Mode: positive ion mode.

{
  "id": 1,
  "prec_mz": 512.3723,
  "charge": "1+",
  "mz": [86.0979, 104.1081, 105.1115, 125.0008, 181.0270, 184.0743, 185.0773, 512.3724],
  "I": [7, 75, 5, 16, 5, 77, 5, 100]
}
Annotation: Ion formula C25H55NO7P+; adduct and structure open. Class: Glycerophospholipids. Observed at 6.9 min.
Assigned peaks: 86.0979: C5H12N+ | 104.1081: C5H14NO+ | 125.0008: C2H6O4P+ | 181.0270: C5H10O5P+ | 184.0743: C5H15NO4P+ | 512.3724: C25H55NO7P+ (precursor)

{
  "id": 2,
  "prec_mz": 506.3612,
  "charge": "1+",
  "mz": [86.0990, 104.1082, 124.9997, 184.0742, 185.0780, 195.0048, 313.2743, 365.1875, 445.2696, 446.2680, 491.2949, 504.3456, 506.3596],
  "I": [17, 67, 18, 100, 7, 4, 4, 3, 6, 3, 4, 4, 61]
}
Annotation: [M+H]+ of LPC O-18:2, C26H52NO6P; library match, given at the level the spectrum supports. Double-bond position and branching are not determined. Class: ether lysophosphatidylcholine. Observed at 7.1 min.
Assigned peaks: 104.1082: C5H14NO+ | 124.9997: C2H6O4P+ | 184.0742: C5H15NO4P+ | 506.3596: C26H53NO6P+ (precursor)

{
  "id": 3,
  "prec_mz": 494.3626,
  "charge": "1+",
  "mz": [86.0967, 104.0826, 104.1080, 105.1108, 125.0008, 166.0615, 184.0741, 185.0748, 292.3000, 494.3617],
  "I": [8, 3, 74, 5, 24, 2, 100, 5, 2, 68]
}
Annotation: Lipid LPC O-17:1 (C25H52NO6P, [M+H]+); chains and positions are not fixed. Observed at 7.2 min.
Assigned peaks: 86.0967: C5H12N+ | 104.1080: C5H14NO+ | 125.0008: C2H6O4P+ | 184.0741: C5H15NO4P+ | 494.3617: C25H53NO6P+ (precursor)

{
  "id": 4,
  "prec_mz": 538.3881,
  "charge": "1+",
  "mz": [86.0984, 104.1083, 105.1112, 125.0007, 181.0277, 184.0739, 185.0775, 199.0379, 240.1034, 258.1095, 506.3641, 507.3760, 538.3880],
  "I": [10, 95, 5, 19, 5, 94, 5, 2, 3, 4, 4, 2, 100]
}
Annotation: Level 3: LPC 19:0 | C27H56NO7P | [M+H]+. Observed at 7.3 min.
Assigned peaks: 104.1083: C5H14NO+ | 125.0007: C2H6O4P+ | 181.0277: C5H10O5P+ | 184.0739: C5H15NO4P+ | 506.3641: C26H53NO6P+ (loss of CH4O) | 538.3880: C27H57NO7P+ (precursor)

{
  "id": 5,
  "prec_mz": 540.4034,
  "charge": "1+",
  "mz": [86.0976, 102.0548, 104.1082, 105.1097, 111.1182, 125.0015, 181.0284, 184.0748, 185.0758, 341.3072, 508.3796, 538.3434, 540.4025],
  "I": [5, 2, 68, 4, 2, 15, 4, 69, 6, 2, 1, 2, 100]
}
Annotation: Ion formula C27H59NO7P+; adduct and structure open. Class: Glycerophospholipids. Observed at 7.6 min.
Assigned peaks: 86.0976: C5H12N+ | 104.1082: C5H14NO+ | 125.0015: C2H6O4P+ | 184.0748: C5H15NO4P+ | 540.4025: C27H59NO7P+ (precursor)

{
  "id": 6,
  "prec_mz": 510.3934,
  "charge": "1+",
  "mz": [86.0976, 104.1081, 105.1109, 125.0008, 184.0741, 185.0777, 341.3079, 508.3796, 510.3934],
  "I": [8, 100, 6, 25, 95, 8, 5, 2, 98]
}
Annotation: LPC O-18:0, C26H56NO6P, [M+H]+ (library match). Class: ether lysophosphatidylcholine. Observed at 7.8 min.
Assigned peaks: 86.0976: C5H12N+ | 104.1081: C5H14NO+ | 125.0008: C2H6O4P+ | 184.0741: C5H15NO4P+ | 510.3934: C26H57NO6P+ (precursor)

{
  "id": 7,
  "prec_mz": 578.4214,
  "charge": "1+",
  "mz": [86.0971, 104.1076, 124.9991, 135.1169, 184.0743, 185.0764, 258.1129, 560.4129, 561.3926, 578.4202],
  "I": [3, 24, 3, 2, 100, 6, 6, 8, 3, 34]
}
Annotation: Level 3: LPC 22:1 | C30H60NO7P | [M+H]+. Observed at 8.4 min.
Assigned peaks: 104.1076: C5H14NO+ | 184.0743: C5H15NO4P+ | 560.4129: C30H59NO6P+ (loss of H2O) | 578.4202: C30H61NO7P+ (precursor)

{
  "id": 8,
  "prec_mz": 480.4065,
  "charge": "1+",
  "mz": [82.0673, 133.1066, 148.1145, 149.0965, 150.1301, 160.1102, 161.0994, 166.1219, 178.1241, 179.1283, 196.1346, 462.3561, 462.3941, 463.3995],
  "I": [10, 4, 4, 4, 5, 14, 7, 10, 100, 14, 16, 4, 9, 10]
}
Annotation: Ion formula C29H54NO4+; adduct and structure open. Observed at 8.9 min.
Assigned peaks: 149.0965: C10H13O+ | 178.1241: C11H16NO+ | 196.1346: C11H18NO2+

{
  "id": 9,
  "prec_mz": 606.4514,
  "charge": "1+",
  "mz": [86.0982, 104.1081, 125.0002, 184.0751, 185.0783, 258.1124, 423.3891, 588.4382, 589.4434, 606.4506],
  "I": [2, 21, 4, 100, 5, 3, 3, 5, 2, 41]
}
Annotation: lysophosphatidylcholine; LPC 24:1; C32H64NO7P; [M+H]+. Observed at 9.1 min.
Assigned peaks: 104.1081: C5H14NO+ | 184.0751: C5H15NO4P+ | 606.4506: C32H65NO7P+ (precursor)

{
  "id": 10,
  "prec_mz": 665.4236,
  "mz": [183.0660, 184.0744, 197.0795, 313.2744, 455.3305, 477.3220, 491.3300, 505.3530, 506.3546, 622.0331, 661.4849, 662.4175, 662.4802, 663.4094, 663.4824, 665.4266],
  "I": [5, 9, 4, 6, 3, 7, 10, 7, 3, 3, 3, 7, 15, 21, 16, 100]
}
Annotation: Unassigned. Observed at 9.3 min.

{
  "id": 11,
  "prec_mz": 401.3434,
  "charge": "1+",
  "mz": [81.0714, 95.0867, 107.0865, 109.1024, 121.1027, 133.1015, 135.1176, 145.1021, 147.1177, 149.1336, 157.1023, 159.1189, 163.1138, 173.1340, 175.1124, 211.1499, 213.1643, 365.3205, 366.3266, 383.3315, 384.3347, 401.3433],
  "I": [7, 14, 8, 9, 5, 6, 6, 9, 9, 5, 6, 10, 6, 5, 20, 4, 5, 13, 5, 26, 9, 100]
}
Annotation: Ion C27H45O2+, likely [M+H]+ of C27H44O2; structure open. Class: Steroids and steroid derivatives. Observed at 9.5 min.
Assigned peaks: 95.0867: C7H11+ | 107.0865: C8H11+ | 109.1024: C8H13+ | 121.1027: C9H13+ | 133.1015: C10H13+ | 135.1176: C10H15+ | 145.1021: C11H13+ | 147.1177: C11H15+ | 149.1336: C11H17+ | 157.1023: C12H13+ | 173.1340: C13H17+ | 175.1124: C12H15O+ | 211.1499: C16H19+ (loss of C11H26O2) | 213.1643: C16H21+ (loss of C11H24O2) | 383.3315: C27H43O+ (loss of H2O) | 401.3433: C27H45O2+ (precursor)
Structure candidates for C27H44O2 [M+H]+, most likely first: 7-Oxocholesterol, CC(C)CCCC(C)C1CCC2C3C(=O)C=C4CC(O)CCC4(C)C3CCC12C (0.23) | 5alpha-Cholestane-3,6-dione, CC(C)CCCC(C)C1CCC2C3CC(=O)C4CC(=O)CCC4(C)C3CCC12C (0.11) | cholesta-5,7-dien-3beta,25-diol, CC(CCCC(C)(C)O)C1CCC2C3=CC=C4CC(O)CCC4(C)C3CCC21C (0.06) | CC(C)CCCC(C)C1CCC2C3C(C=O)=C4CC(O)CCC4(C)C3CCC12C (0.06) | alfacalcidol, C=C1C(=CC=C2CCCC3(C)C2CCC3C(C)CCCC(C)C)CC(O)CC1O (0.05) | not listed (0.49)

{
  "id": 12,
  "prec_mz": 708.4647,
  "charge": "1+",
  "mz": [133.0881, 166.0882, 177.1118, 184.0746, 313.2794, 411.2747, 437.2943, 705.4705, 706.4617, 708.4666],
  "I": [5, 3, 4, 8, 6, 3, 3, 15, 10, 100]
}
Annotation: Level 4: C39H67NO8P+. Observed at 9.5 min.
Assigned peaks: 166.0882: C9H12NO2+ | 184.0746: C5H15NO4P+ | 313.2794: C22H35N+•

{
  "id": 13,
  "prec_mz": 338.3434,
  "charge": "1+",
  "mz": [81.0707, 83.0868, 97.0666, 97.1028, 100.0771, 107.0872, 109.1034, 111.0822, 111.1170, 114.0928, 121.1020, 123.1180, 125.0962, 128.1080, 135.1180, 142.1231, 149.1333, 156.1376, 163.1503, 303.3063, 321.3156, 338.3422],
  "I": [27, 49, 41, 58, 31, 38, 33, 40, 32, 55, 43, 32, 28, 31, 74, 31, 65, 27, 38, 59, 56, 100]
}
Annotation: Lipid FA 22:1 amide (C22H43NO, [M+H]+); chains and positions are not fixed. Observed at 9.7 min.
Assigned peaks: 81.0707: C6H9+ | 83.0868: C6H11+ | 100.0771: C5H10NO+ | 107.0872: C8H11+ | 111.1170: C8H15+ | 114.0928: C6H12NO+ | 121.1020: C9H13+ | 123.1180: C9H15+ | 125.0962: C8H13O+ | 128.1080: C7H14NO+ | 135.1180: C10H15+ | 142.1231: C8H16NO+ (loss of C14H28) | 149.1333: C11H17+ (loss of C11H27NO) | 303.3063: C22H39+ (loss of H2O + NH3) | 321.3156: C22H41O+ (loss of NH3) | 338.3422: C22H44NO+ (precursor)

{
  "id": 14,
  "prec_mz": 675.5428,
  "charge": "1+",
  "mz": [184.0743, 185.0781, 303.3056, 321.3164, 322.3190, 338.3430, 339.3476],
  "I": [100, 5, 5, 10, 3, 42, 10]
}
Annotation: Level 3: SM 32:1;O2 | C37H75N2O6P | [M+H]+. Observed at 9.7 min.
Assigned peaks: 184.0743: C5H15NO4P+ | 303.3056: C22H39+ | 321.3164: C22H41O+ | 338.3430: C22H44NO+

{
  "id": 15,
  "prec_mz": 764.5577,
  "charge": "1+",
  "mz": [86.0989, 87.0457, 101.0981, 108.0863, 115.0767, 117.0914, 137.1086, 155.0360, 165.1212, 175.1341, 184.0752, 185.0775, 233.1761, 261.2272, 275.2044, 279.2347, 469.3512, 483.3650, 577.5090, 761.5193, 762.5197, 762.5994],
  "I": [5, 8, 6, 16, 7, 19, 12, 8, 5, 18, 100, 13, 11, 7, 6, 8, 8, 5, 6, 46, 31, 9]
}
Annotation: Level 3: PC O-36:6 | C44H78NO7P | [M+H]+. Observed at 10.2 min.
Assigned peaks: 115.0767: C6H11O2+ | 117.0914: C6H13O2+ | 175.1341: C9H19O3+ | 184.0752: C5H15NO4P+ | 233.1761: C12H25O4+ | 279.2347: C18H31O2+

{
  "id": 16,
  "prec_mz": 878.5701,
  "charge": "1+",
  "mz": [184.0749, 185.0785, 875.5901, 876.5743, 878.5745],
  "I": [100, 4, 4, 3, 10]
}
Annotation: [M+H]+ of PC 44:12, C52H80NO8P (rule-based lipid annotation). Observed at 10.2 min.
Assigned peaks: 184.0749: C5H15NO4P+ | 878.5745: C52H81NO8P+ (precursor)

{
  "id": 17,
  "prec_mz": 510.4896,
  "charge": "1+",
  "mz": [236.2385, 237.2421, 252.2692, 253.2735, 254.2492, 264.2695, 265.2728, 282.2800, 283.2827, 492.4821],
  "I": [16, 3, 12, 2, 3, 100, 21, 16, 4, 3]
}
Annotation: Level 3: Cer 18:1;O2/14:0 | C32H63NO3 | [M+H]+. Observed at 10.8 min.
Assigned peaks: 236.2385: C16H30N+ | 252.2692: C17H34N+ | 264.2695: C18H34N+ | 282.2800: C18H36NO+

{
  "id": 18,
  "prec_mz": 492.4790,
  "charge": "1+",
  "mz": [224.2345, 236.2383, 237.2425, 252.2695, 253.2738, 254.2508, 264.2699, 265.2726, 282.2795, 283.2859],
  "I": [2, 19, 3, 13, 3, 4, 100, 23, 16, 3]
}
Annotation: Fragments are those of a ceramide. Mass fits Cer 18:1;O2/14:0, C32H63NO3, as [M+H-H2O]+. Observed at 10.8 min.
Assigned peaks: 236.2383: C16H30N+ | 252.2695: C17H34N+ | 264.2699: C18H34N+ | 282.2795: C18H36NO+

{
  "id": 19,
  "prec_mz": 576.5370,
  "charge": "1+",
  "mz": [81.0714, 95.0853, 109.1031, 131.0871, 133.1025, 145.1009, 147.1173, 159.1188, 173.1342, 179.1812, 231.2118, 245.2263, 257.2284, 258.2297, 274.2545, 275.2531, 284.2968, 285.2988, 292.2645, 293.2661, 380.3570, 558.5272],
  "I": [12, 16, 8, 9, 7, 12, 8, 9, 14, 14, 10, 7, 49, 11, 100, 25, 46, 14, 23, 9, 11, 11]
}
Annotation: Ion C37H70NO3+, likely [M+H]+ of C37H69NO3; structure open. Class: Sphingolipids. Observed at 11.5 min.
Assigned peaks: 95.0853: C7H11+ | 131.0871: C10H11+ | 133.1025: C10H13+ | 147.1173: C11H15+ | 159.1188: C12H15+ | 173.1342: C13H17+ | 179.1812: C13H23+ | 231.2118: C17H27+ | 257.2284: C19H29+ | 274.2545: C19H32N+ | 284.2968: C18H38NO+ | 292.2645: C19H34NO+ | 558.5272: C37H68NO2+ (loss of H2O)

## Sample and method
Source given for the study: food metagenome
Instrument: maXis
Material: food
Extract: ethanol-water
Method: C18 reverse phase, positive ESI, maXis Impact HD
Project: GFOP - Food - Plate1-26;28
Repository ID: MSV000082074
